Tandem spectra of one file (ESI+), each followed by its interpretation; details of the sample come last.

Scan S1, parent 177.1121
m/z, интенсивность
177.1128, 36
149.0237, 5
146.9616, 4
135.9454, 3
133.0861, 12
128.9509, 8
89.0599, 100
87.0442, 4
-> The ion is C8H17O4+. RT = 2.5 min.
Peak assignments: 89.0599 C4H9O2+ (loss of C4H8O2); 133.0861 C6H13O3+ (loss of C2H4O); 177.1128 C8H17O4+ precursor

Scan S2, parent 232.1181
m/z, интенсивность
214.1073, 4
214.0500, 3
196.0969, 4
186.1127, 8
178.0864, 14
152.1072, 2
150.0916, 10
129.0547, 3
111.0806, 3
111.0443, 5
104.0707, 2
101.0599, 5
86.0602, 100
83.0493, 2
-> C10H18NO5+; most likely C10H17NO5 as [M+H]+. No structure assigned. Class: Carboxylic acids and derivatives. RT = 2.5 min.
Chance of each structure for C10H17NO5 [M+H]+: 6-(3-carboxypropylamino)-6-oxohexanoic acid, O=C(O)CCCCC(=O)NCCCC(=O)O (in silico), p=0.15; other, p=0.85
Peak assignments: 86.0602 C4H8NO+ (loss of C6H10O4); 101.0599 C5H9O2+ (loss of C5H9NO3); 111.0443 C6H7O2+ (loss of C4H11NO3); 150.0916 C9H12NO+ (loss of CH6O4); 178.0864 C10H12NO2+ (loss of 3 H2O); 186.1127 C9H16NO3+ (loss of CH2O2)

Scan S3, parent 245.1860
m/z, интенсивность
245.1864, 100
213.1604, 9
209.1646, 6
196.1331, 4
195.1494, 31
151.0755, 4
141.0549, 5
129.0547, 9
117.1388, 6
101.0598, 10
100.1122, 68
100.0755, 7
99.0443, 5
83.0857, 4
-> C12H25N2O3+; most likely C12H24N2O3 as [M+H]+. No structure assigned. RT = 2.6 min.
Peak assignments: 83.0857 C6H11+ (loss of C6H14N2O3); 99.0443 C5H7O2+ (loss of C7H18N2O); 100.0755 C5H10NO+ (loss of C7H15NO2); 100.1122 C6H14N+ (loss of C6H11NO3); 101.0598 C5H9O2+ (loss of C7H16N2O); 117.1388 C6H17N2+ (loss of C6H8O3); 129.0547 C6H9O3+ (loss of C6H16N2); 195.1494 C11H19N2O+ (loss of CH6O2); 196.1331 C11H18NO2+ (loss of CH7NO); 209.1646 C12H21N2O+ (loss of 2 H2O); 213.1604 C11H21N2O2+ (loss of CH4O); 245.1864 C12H25N2O3+ precursor

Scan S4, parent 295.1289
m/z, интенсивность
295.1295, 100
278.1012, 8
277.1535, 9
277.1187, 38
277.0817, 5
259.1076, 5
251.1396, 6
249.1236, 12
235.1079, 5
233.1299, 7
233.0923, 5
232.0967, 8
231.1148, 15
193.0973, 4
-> The ion is C14H19N2O5+. RT = 2.6 min.
Peak assignments: 193.0973 C10H13N2O2+ (loss of C4H6O3); 232.0967 C13H14NO3+ (loss of CH5NO2); 233.0923 C12H13N2O3+ (loss of C2H6O2); 235.1079 C12H15N2O3+ (loss of C2H4O2); 249.1236 C13H17N2O3+ (loss of CH2O2); 251.1396 C13H19N2O3+ (loss of CO2); 259.1076 C14H15N2O3+ (loss of 2 H2O); 277.1187 C14H17N2O4+ (loss of H2O); 295.1295 C14H19N2O5+ precursor

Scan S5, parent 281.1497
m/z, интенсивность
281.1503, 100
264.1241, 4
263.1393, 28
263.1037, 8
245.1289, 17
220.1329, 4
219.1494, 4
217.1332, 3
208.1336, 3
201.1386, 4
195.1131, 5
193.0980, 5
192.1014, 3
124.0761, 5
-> The ion is C14H21N2O4+. RT = 2.6 min.
Peak assignments: 124.0761 C7H10NO+ (loss of C7H11NO3); 192.1014 C11H14NO2+ (loss of C3H7NO2); 193.0980 C10H13N2O2+ (loss of C4H8O2); 195.1131 C10H15N2O2+ (loss of C4H6O2); 201.1386 C13H17N2+ (loss of CH4O4); 208.1336 C12H18NO2+ (loss of C2H3NO2); 217.1332 C13H17N2O+ (loss of CH2O2 + H2O); 219.1494 C13H19N2O+ (loss of CH2O3); 220.1329 C13H18NO2+ (loss of CH3NO2); 245.1289 C14H17N2O2+ (loss of 2 H2O); 263.1393 C14H19N2O3+ (loss of H2O); 264.1241 C14H18NO4+ (loss of NH3); 281.1503 C14H21N2O4+ precursor

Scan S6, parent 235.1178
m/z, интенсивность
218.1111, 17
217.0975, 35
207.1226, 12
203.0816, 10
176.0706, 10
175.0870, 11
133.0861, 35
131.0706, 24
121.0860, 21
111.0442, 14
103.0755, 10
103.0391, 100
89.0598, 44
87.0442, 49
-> The ion is C10H19O6+. May be an in-source fragment. RT = 2.6 min.
Peak assignments: 87.0442 C4H7O2+ (loss of C6H12O4); 89.0598 C4H9O2+ (loss of C6H10O4); 103.0391 C4H7O3+ (loss of C6H12O3); 103.0755 C5H11O2+ (loss of C5H8O4); 111.0442 C6H7O2+ (loss of C4H12O4); 121.0860 C5H13O3+ (loss of C5H6O3); 131.0706 C6H11O3+ (loss of C4H8O3); 133.0861 C6H13O3+ (loss of C4H6O3); 207.1226 C9H19O5+ (loss of CO)

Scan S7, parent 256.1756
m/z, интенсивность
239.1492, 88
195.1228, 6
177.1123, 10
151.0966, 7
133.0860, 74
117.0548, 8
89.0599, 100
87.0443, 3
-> C10H22O6, seen as [M+NH4]+; assigned to pentaethylene glycol, OCCOCCOCCOCCOCCO. Class: Organooxygen compounds. RT = 2.6 min.
Chance of each structure for C10H22O6 [M+NH4]+: pentaethylene glycol, OCCOCCOCCOCCOCCO, p=0.91; other, p=0.09
Peak assignments: 89.0599 C4H9O2+ (loss of C6H17NO4); 117.0548 C5H9O3+ (loss of C5H17NO3); 133.0860 C6H13O3+ (loss of C4H13NO3); 151.0966 C6H15O4+ (loss of C4H11NO2); 177.1123 C8H17O4+ (loss of C2H9NO2); 195.1228 C8H19O5+ (loss of C2H7NO); 239.1492 C10H23O6+ (loss of NH3)

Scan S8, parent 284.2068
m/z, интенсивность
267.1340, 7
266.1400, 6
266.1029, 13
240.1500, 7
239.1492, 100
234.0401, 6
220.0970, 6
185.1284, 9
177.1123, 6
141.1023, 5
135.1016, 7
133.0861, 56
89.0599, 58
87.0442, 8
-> C12H30NO6+; most likely C12H26O6 as [M+NH4]+. No structure assigned. Class: Organooxygen compounds. RT = 2.6 min.
Chance of each structure for C12H26O6 [M+NH4]+: 3,6,9,12,15-Pentaoxaheptadecan-1-ol, CCOCCOCCOCCOCCOCCO, p=0.41; other, p=0.59
Peak assignments: 87.0442 C4H7O2+ (loss of C8H23NO4); 89.0599 C4H9O2+ (loss of C8H21NO4); 133.0861 C6H13O3+ (loss of C6H17NO3); 135.1016 C6H15O3+ (loss of C6H15NO3); 239.1492 C10H23O6+ (loss of C2H7N)

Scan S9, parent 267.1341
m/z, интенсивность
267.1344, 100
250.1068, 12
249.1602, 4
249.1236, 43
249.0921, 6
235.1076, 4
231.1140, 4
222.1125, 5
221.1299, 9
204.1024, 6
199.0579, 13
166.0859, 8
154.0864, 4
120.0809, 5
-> The ion is C13H19N2O4+. RT = 2.6 min.
Peak assignments: 120.0809 C8H10N+ (loss of C5H9NO4); 154.0864 C8H12NO2+ (loss of C5H7NO2); 166.0859 C9H12NO2+ (loss of C4H7NO2); 204.1024 C12H14NO2+ (loss of CH5NO2); 222.1125 C12H16NO3+ (loss of CH3NO); 231.1140 C13H15N2O2+ (loss of 2 H2O); 235.1076 C12H15N2O3+ (loss of CH4O); 249.1236 C13H17N2O3+ (loss of H2O); 250.1068 C13H16NO4+ (loss of NH3); 267.1344 C13H19N2O4+ precursor

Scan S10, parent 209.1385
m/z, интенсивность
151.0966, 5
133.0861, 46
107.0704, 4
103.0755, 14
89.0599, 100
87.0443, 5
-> C9H21O5+; most likely C9H20O5 as [M+H]+. No structure assigned. Class: Organooxygen compounds. RT = 2.6 min.
Chance of each structure for C9H20O5 [M+H]+: 2-[2-[2-(2-hydroxyethoxy)ethoxy]ethoxy]propan-1-ol, CC(CO)OCCOCCOCCO (in silico), p=0.16; COCCOCCOCCOCCO, p=0.06; other, p=0.78
Peak assignments: 87.0443 C4H7O2+ (loss of C5H14O3); 89.0599 C4H9O2+ (loss of C5H12O3); 103.0755 C5H11O2+ (loss of C4H10O3); 107.0704 C4H11O3+ (loss of C5H10O2); 133.0861 C6H13O3+ (loss of C3H8O2); 151.0966 C6H15O4+ (loss of C3H6O)

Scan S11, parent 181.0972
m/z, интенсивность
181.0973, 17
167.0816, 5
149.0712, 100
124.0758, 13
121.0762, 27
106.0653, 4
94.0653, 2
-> The ion is C9H13N2O2+. RT = 2.6 min.
Peak assignments: 121.0762 C7H9N2+ (loss of C2H4O2); 124.0758 C7H10NO+ (loss of C2H3NO); 149.0712 C8H9N2O+ (loss of CH4O); 167.0816 C8H11N2O2+ (loss of CH2); 181.0973 C9H13N2O2+ precursor

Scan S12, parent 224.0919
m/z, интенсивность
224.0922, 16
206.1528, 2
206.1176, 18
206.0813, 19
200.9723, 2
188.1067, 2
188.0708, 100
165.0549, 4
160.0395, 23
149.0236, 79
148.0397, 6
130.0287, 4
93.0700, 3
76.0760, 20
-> C11H14NO4+; most likely C11H13NO4 as [M+H]+. No structure assigned. Class: Benzene and substituted derivatives. RT = 2.6 min.
Chance of each structure for C11H13NO4 [M+H]+: 2-(2-hydroxypropylcarbamoyl)benzoic acid, CC(O)CNC(=O)c1ccccc1C(=O)O, p=0.13; other, p=0.87
Peak assignments: 76.0760 C3H10NO+ (loss of C8H4O3); 148.0397 C8H6NO2+ (loss of C3H8O2); 149.0236 C8H5O3+ (loss of C3H9NO); 160.0395 C9H6NO2+ (loss of C2H8O2); 188.0708 C11H10NO2+ (loss of 2 H2O); 206.0813 C11H12NO3+ (loss of H2O); 224.0922 C11H14NO4+ precursor

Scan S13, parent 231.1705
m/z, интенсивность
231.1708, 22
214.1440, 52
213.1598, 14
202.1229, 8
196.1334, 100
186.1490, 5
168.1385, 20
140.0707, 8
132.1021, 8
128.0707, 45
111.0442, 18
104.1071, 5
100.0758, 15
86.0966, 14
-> C11H23N2O3+; most likely C11H22N2O3 as [M+H]+. No structure assigned. Class: Fatty Acyls. RT = 2.7 min.
Chance of each structure for C11H22N2O3 [M+H]+: NC(=O)CCCCC(=O)NCCCCCO (in silico), p=0.14; other, p=0.86
Peak assignments: 86.0966 C5H12N+ (loss of C6H11NO3); 100.0758 C5H10NO+ (loss of C6H13NO2); 104.1071 C5H14NO+ (loss of C6H9NO2); 111.0442 C6H7O2+ (loss of C5H16N2O); 128.0707 C6H10NO2+ (loss of C5H13NO); 132.1021 C6H14NO2+ (loss of C5H9NO); 168.1385 C10H18NO+ (loss of CH5NO2); 186.1490 C10H20NO2+ (loss of CH3NO); 196.1334 C11H18NO2+ (loss of H2O + NH3); 213.1598 C11H21N2O2+ (loss of H2O); 214.1440 C11H20NO3+ (loss of NH3); 231.1708 C11H23N2O3+ precursor

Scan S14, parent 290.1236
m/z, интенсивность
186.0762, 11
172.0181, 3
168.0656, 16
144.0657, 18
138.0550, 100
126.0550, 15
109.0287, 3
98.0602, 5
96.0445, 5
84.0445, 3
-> The ion is C12H20NO7+. Class: Organooxygen compounds. RT = 2.7 min.
Peak assignments: 96.0445 C5H6NO+ (loss of C7H14O6); 98.0602 C5H8NO+ (loss of C7H12O6); 126.0550 C6H8NO2+ (loss of C6H12O5); 138.0550 C7H8NO2+ (loss of C5H12O5); 144.0657 C6H10NO3+ (loss of C6H10O4); 168.0656 C8H10NO3+ (loss of C4H10O4); 186.0762 C8H12NO4+ (loss of C4H8O3)

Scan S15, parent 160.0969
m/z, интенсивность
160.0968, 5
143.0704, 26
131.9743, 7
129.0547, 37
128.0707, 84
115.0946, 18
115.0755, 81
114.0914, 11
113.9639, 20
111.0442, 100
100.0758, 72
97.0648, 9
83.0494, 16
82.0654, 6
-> C7H14NO3+; most likely C7H13NO3 as [M+H]+. No structure assigned. Class: Fatty Acyls. RT = 2.7 min.
Peak assignments: 82.0654 C5H8N+ (loss of C2H6O3); 83.0494 C5H7O+ (loss of C2H7NO2); 97.0648 C6H9O+ (loss of CH5NO2); 100.0758 C5H10NO+ (loss of C2H4O2); 111.0442 C6H7O2+ (loss of CH7NO); 114.0914 C6H12NO+ (loss of CH2O2); 115.0755 C6H11O2+ (loss of CH3NO); 128.0707 C6H10NO2+ (loss of CH4O); 129.0547 C6H9O3+ (loss of CH5N); 143.0704 C7H11O3+ (loss of NH3); 160.0968 C7H14NO3+ precursor

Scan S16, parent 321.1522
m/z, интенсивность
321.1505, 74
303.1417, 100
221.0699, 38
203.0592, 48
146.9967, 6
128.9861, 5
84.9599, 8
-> No annotation. RT = 2.7 min

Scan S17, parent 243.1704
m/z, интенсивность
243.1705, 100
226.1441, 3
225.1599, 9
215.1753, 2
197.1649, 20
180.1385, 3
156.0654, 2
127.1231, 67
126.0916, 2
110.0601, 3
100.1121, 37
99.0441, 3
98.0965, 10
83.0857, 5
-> C12H23N2O3+; most likely C12H22N2O3 as [M+H]+. No structure assigned. RT = 2.8 min.
Peak assignments: 83.0857 C6H11+ (loss of C6H12N2O3); 98.0965 C6H12N+ (loss of C6H11NO3); 99.0441 C5H7O2+ (loss of C7H16N2O); 100.1121 C6H14N+ (loss of C6H9NO3); 110.0601 C6H8NO+ (loss of C6H15NO2); 127.1231 C7H15N2+ (loss of C5H8O3); 180.1385 C11H18NO+ (loss of CH5NO2); 197.1649 C11H21N2O+ (loss of CH2O2); 225.1599 C12H21N2O2+ (loss of H2O); 243.1705 C12H23N2O3+ precursor

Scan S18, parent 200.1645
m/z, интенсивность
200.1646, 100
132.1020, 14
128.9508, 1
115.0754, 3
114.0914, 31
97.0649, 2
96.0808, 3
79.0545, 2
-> C11H22NO2+; most likely C11H21NO2 as [M+H]+. No structure assigned. Class: Fatty Acyls. RT = 2.8 min.
Chance of each structure for C11H21NO2 [M+H]+: 6-(cyclopentylamino)hexanoic acid, O=C(O)CCCCCNC1CCCC1, p=0.14; cyclopentyl 6-aminohexanoate, NCCCCCC(=O)OC1CCCC1, p=0.03; other, p=0.83
Peak assignments: 79.0545 C6H7+ (loss of C5H15NO2); 96.0808 C6H10N+ (loss of C5H12O2); 97.0649 C6H9O+ (loss of C5H13NO); 114.0914 C6H12NO+ (loss of C5H10O); 115.0754 C6H11O2+ (loss of C5H11N); 132.1020 C6H14NO2+ (loss of C5H8); 200.1646 C11H22NO2+ precursor

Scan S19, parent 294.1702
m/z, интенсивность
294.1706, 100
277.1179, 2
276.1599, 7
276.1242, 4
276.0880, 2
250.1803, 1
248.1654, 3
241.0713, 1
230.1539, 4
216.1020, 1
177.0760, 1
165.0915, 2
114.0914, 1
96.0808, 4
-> The ion is C16H24NO4+. RT = 2.8 min.
Peak assignments: 96.0808 C6H10N+ (loss of C10H14O4); 114.0914 C6H12NO+ (loss of C10H12O3); 165.0915 C10H13O2+ (loss of C6H11NO2); 216.1020 C13H14NO2+ (loss of C3H10O2); 230.1539 C15H20NO+ (loss of CH2O2 + H2O); 248.1654 C15H22NO2+ (loss of CH2O2); 250.1803 C15H24NO2+ (loss of CO2); 276.1599 C16H22NO3+ (loss of H2O); 294.1706 C16H24NO4+ precursor

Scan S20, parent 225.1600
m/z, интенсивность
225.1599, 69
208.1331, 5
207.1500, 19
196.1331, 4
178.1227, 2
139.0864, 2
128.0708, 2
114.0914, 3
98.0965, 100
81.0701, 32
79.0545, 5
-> The ion is C12H21N2O2+. RT = 2.8 min.
Peak assignments: 79.0545 C6H7+ (loss of C6H14N2O2); 81.0701 C6H9+ (loss of C6H12N2O2); 98.0965 C6H12N+ (loss of C6H9NO2); 207.1500 C12H19N2O+ (loss of H2O); 208.1331 C12H18NO2+ (loss of NH3); 225.1599 C12H21N2O2+ precursor

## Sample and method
Source given for the study: environmental samples
MS platform: Q Exactive
Sample: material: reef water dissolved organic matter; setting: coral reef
Study: Moorea2021 Diel PearlJam Recharge
Repository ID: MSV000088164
